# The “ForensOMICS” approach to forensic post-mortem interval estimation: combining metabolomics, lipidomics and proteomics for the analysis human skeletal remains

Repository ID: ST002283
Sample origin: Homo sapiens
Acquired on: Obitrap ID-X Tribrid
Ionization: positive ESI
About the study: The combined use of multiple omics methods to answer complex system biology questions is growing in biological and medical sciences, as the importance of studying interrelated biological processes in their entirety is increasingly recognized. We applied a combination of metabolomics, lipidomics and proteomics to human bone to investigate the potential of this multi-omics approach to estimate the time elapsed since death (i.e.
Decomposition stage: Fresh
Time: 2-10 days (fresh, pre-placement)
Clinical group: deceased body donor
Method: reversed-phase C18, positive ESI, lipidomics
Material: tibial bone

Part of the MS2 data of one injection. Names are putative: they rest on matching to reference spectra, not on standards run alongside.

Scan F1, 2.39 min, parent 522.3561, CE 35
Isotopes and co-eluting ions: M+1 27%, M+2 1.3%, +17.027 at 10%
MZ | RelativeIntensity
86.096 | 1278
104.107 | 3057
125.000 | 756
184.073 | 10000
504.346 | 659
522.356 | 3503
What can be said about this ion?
lysophosphatidylcholine; LPC 18:1; C26H52NO7P; [M+H]+.

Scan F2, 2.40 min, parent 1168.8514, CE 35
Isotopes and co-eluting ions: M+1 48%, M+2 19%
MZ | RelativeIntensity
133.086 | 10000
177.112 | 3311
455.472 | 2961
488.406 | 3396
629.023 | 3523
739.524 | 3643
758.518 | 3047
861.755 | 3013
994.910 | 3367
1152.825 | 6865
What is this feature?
Not annotated.

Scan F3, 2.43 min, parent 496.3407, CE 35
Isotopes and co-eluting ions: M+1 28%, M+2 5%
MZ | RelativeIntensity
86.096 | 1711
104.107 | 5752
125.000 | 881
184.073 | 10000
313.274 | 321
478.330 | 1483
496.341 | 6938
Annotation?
Assigned ions: 184.073 C5H15NO4P+, 104.107 C5H14NO+. Level 3: LPC 16:0 | C24H50NO7P | [M+H]+. The spectrum gives chain length, not branching or attachment site.

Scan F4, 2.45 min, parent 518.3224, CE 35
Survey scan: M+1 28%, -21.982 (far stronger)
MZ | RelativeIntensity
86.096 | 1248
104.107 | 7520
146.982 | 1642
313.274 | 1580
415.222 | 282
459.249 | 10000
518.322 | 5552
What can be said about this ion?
Lipid LPC 16:0 (C24H50NO7P, [M+Na]+), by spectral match.

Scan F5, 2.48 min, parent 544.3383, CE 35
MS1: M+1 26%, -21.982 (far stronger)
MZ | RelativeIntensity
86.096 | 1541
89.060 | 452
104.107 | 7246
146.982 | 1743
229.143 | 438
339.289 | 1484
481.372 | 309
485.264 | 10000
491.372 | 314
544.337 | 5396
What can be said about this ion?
C26H52NO7P, seen as [M+Na]+: LPC 18:1. (lysophosphatidylcholine)

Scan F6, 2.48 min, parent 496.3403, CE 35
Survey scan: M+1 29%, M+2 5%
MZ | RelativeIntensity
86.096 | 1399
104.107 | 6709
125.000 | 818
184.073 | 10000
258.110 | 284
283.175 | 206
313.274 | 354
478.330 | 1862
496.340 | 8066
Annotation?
Assigned ions: 478.330 C24H49NO6P+, 184.073 C5H15NO4P+, 104.107 C5H14NO+, 86.096 C5H12N+. lysophosphatidylcholine; LPC 16:0; C24H50NO7P; [M+H]+.

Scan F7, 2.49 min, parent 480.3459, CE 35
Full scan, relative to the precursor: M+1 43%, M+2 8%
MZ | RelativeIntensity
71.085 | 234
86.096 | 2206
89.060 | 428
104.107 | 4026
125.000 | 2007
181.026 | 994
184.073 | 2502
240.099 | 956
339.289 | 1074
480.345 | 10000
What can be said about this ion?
Fragments: 339.289 C21H39O3+, 184.073 C5H15NO4P+, 181.026 C5H10O5P+, 125.000 C2H6O4P+, 104.107 C5H14NO+, 86.096 C5H12N+. Likely formula C24H50NO6P ([M+H]+, ion C24H51NO6P+). Class: Glycerophospholipids. (p = 0.95)

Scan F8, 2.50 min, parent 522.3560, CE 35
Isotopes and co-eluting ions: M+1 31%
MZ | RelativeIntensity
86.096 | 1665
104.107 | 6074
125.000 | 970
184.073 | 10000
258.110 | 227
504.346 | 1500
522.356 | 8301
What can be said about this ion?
Fragments are those of a lysophosphatidylcholine. Mass fits LPC 18:1, C26H52NO7P, as [M+H]+. The chain is known only by its carbons and double bonds.

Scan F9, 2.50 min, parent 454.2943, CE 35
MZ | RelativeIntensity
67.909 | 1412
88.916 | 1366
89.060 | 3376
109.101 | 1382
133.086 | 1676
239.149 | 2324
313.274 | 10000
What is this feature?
[M+H]+ of LPE 16:0, C21H44NO7P (rule-based lipid annotation).

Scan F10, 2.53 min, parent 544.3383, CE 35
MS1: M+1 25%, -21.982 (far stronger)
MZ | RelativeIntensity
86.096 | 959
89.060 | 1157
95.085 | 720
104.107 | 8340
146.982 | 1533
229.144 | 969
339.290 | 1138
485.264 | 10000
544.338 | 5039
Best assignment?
C26H52NO7P, seen as [M+Na]+: LPC 18:1.

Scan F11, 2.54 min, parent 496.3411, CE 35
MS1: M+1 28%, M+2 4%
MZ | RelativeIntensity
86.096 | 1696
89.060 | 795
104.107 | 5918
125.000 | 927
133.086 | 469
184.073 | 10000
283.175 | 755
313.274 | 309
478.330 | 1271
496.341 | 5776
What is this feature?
Fragment formulas: 184.073 C5H15NO4P+, 104.107 C5H14NO+. Fragments are those of a lysophosphatidylcholine. Mass fits LPC 16:0, C24H50NO7P, as [M+H]+.

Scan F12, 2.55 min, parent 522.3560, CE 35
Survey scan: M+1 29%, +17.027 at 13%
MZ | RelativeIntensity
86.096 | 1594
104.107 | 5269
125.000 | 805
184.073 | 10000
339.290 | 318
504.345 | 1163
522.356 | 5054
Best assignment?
Fragments are those of a lysophosphatidylcholine. Mass fits LPC 18:1, C26H52NO7P, as [M+H]+.

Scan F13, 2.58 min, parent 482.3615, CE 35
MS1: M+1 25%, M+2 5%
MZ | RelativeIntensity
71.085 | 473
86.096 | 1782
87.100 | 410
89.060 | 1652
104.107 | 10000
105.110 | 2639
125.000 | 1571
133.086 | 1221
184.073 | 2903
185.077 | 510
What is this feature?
Level 3: C24H52NO6P | [M+H]+ | LPC O-16:0 or isomer.

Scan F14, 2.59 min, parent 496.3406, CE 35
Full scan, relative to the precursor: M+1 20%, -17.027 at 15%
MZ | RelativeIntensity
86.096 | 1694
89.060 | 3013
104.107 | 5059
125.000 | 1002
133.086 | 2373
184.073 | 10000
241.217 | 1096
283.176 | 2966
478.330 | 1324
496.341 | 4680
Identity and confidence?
Fragments: 184.073 C5H15NO4P+, 104.107 C5H14NO+, 86.096 C5H12N+. [M+H]+ of LPC 16:0, C24H50NO7P (rule-based lipid annotation).

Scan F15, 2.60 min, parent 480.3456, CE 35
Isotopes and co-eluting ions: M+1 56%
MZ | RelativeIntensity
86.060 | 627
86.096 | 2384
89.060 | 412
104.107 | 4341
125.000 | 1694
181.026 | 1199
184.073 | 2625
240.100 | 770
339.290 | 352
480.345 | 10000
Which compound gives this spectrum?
Peaks explained: 184.073 C5H15NO4P+, 104.107 C5H14NO+, 86.096 C5H12N+. Likely formula C24H50NO6P ([M+H]+, ion C24H51NO6P+). Class: Glycerophospholipids. (p = 0.94)

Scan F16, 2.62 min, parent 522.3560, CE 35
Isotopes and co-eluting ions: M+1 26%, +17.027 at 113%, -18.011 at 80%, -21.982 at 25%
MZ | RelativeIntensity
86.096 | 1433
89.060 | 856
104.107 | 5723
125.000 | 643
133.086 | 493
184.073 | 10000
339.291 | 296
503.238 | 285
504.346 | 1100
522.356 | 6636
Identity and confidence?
Peaks explained: 184.073 C5H15NO4P+, 104.107 C5H14NO+, 86.096 C5H12N+. Fragments are those of a lysophosphatidylcholine. Mass fits LPC 18:1, C26H52NO7P, as [M+H]+.

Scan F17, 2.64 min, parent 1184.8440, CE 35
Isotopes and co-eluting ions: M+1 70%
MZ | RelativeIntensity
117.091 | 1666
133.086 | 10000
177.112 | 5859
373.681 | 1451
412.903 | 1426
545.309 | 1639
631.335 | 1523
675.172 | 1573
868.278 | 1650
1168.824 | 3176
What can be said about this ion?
Unknown.

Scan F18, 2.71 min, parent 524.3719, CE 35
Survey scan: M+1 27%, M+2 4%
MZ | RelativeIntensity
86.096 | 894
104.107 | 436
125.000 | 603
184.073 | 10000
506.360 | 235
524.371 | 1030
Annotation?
Fragment formulas: 184.073 C5H15NO4P+, 125.000 C2H6O4P+, 86.096 C5H12N+. LPC 18:0, C26H54NO7P, [M+H]+; lysophosphatidylcholine by its class-specific fragments.

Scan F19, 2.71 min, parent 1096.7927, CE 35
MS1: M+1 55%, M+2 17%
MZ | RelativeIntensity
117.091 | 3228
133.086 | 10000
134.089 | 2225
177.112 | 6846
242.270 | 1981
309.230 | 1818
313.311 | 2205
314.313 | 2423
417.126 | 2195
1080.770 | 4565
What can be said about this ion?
No annotation.

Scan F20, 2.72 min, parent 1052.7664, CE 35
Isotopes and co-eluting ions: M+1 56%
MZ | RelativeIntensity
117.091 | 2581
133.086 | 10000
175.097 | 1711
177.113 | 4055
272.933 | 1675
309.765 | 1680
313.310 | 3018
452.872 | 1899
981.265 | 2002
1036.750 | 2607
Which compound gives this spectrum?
No annotation.

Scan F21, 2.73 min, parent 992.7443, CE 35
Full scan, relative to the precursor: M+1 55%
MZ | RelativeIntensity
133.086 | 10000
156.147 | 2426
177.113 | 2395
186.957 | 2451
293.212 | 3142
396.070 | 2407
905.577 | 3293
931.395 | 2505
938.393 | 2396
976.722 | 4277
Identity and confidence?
No confident match or formula.

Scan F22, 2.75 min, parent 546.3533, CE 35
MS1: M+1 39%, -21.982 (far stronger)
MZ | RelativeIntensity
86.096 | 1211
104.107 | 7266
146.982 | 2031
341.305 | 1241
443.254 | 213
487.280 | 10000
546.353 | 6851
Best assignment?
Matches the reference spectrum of LPC 18:0: C26H54NO7P, ion [M+Na]+.

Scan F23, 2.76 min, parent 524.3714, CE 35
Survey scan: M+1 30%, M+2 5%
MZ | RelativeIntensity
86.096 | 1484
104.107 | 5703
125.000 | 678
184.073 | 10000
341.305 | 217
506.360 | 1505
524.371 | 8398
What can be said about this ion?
LPC 18:0, C26H54NO7P, [M+H]+; lysophosphatidylcholine by its class-specific fragments. Branching and the place of the chain on the backbone are not determined.

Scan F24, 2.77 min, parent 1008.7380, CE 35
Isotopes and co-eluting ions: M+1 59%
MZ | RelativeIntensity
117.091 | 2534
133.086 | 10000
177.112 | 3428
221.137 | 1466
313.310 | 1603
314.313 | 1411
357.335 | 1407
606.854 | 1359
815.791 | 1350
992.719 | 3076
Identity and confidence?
Unassigned.

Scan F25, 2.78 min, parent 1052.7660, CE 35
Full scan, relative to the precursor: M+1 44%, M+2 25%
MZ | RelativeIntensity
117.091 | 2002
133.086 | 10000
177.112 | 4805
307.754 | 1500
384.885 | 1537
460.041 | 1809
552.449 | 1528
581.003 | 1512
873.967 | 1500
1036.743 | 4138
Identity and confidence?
No confident match or formula.

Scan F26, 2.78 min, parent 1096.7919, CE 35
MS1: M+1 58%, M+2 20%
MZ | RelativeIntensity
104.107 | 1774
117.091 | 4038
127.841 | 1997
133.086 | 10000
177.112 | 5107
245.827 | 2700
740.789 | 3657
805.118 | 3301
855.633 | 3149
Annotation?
No annotation.

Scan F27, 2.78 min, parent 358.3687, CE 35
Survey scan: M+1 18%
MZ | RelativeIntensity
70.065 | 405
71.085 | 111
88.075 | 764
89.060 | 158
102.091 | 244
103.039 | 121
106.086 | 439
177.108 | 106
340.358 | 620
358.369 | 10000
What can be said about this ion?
Assigned ions: 340.358 C22H46NO+, 71.085 C5H11+. Ion formula C22H48NO2+; adduct and structure open. (p = 1.00)

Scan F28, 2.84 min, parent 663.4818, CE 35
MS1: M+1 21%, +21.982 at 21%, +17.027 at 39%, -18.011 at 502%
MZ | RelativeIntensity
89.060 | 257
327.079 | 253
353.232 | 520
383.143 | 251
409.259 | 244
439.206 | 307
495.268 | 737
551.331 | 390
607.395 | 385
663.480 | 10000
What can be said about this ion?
Unassigned.

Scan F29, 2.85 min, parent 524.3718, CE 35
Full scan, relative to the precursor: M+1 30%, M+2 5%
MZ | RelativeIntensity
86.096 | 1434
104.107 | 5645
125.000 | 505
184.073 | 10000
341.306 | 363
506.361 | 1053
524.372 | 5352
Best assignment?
Main product ions: 506.361 C26H53NO6P+, 184.073 C5H15NO4P+, 104.107 C5H14NO+, 86.096 C5H12N+. LPC 18:0, C26H54NO7P, [M+H]+; lysophosphatidylcholine by its class-specific fragments.

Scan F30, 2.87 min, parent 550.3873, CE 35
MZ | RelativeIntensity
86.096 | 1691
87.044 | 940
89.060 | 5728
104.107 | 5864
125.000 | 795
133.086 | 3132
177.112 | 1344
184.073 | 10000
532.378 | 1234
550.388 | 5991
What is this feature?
Peaks explained: 532.378 C28H55NO6P+, 184.073 C5H15NO4P+, 125.000 C2H6O4P+, 104.107 C5H14NO+, 87.044 C4H7O2+, 86.096 C5H12N+. [M+H]+ of LPC 20:1, C28H56NO7P. (p = 0.90)

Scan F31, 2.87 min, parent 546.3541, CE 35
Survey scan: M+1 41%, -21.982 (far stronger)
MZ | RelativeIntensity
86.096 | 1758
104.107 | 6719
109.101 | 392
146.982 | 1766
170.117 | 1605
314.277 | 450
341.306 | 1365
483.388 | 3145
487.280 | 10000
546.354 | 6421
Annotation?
Level 3: C26H54NO7P | [M+Na]+ | LPC 18:0 or isomer.

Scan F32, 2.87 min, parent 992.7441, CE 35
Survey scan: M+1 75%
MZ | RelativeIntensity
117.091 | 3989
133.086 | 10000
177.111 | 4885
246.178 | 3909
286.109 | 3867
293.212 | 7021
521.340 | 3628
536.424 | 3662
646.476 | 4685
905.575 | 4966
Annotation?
Not annotated.

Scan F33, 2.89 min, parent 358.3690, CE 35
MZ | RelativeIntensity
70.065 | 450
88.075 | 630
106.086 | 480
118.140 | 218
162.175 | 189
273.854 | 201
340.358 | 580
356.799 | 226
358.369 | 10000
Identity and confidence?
Ion formula C22H48NO2+; adduct and structure open. (p = 1.00)

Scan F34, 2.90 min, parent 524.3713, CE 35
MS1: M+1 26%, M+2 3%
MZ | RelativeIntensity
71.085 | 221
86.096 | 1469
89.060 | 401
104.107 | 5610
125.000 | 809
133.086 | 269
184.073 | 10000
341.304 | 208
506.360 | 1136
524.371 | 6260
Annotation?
Fragments are those of a lysophosphatidylcholine. Mass fits LPC 18:0, C26H54NO7P, as [M+H]+.

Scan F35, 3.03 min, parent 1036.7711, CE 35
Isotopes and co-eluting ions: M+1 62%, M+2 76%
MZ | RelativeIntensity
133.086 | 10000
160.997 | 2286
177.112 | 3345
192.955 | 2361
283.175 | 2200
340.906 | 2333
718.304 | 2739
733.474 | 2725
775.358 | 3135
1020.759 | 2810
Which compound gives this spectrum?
No confident match or formula.

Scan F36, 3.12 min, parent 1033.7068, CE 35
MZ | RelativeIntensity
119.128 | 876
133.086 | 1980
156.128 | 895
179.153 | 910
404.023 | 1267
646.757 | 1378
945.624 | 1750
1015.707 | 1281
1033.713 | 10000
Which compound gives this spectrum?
Unknown.

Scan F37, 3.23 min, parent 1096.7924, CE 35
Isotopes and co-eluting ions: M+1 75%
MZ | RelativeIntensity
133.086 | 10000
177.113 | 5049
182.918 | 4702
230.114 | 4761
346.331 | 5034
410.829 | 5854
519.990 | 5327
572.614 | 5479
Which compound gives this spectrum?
No confident match or formula.

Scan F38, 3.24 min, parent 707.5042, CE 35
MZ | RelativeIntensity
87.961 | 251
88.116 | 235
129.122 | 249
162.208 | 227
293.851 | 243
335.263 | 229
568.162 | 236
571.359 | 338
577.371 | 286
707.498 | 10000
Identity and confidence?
Unknown.
